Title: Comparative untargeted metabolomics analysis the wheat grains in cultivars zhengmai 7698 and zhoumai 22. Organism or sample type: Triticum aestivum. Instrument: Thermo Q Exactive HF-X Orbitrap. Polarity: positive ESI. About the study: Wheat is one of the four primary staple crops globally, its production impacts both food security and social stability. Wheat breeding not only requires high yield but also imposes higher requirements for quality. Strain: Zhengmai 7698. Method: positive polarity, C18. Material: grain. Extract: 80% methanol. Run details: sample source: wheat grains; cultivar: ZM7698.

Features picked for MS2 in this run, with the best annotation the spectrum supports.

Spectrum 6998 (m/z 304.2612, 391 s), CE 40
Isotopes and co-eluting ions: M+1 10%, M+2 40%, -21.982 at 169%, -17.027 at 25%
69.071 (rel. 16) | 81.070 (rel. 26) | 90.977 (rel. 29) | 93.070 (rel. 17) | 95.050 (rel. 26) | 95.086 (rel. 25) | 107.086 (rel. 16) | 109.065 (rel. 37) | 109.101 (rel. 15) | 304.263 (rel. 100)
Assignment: The ion is C18H35NNaO+. This ion alone may not settle the call. Estimated probability 0.98.
Assigned peaks: 304.263 C18H35NNaO+ (precursor) | 109.101 C8H13+ | 109.065 C7H9O+ | 107.086 C8H11+ | 95.086 C7H11+ | 95.050 C6H7O+ | 93.070 C7H9+ | 81.070 C6H9+ | 69.071 C5H9+

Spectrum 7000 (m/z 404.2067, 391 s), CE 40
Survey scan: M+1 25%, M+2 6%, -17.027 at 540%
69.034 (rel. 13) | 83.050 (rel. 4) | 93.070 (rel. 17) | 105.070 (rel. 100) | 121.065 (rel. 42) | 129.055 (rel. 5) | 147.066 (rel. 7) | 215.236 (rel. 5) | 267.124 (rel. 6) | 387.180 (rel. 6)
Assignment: Likely formula C22H26O6 ([M+NH4]+, ion C22H30NO6+). Estimated probability 0.96.
Assigned peaks: 387.180 C22H27O6+ | 267.124 C14H19O5+ | 147.066 C6H11O4+ | 129.055 C6H9O3+ | 121.065 C8H9O+ | 105.070 C8H9+ | 93.070 C7H9+ | 83.050 C5H7O+ | 69.034 C4H5O+
Possible structures for C22H26O6 [M+NH4]+ (probability): 0.47 Cc1ccc(C2OC3COC(c4ccc(C)cc4)OC3C(C(O)CO)O2)cc1 | 0.09 Cc1ccc(C2OCC(C(O)C(O)C3COC(c4ccc(C)cc4)O3)O2)cc1 | 0.04 Cc1ccccc1C1OC2COC(c3ccccc3C)OC2C(C(O)CO)O1 | 0.03 Cc1ccc(C2OCC(C3OC(c4ccc(C)cc4)OC3C(O)CO)O2)cc1 | 0.37 none of these

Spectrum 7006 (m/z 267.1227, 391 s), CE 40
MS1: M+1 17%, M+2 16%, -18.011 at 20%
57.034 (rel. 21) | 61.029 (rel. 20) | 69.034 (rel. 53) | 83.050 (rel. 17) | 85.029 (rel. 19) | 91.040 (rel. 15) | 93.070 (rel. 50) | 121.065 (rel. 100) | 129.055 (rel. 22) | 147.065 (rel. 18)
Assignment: The ion is C14H19O5+. Estimated probability 1.00.
Assigned peaks: 147.065 C6H11O4+ | 129.055 C6H9O3+ | 121.065 C8H9O+ | 93.070 C7H9+ | 91.040 C3H7O3+ | 85.029 C4H5O2+ | 83.050 C5H7O+ | 69.034 C4H5O+ | 61.029 C2H5O2+ | 57.034 C3H5O+
Possible structures for C14H20O6 [M+H-H2O]+ (probability): 0.06 Cc1ccc(C2OC(CO)C(O)C(C(O)CO)O2)cc1 | 0.06 Cc1ccc(C2OCC(O)C(C(O)C(O)CO)O2)cc1 | 0.88 none of these
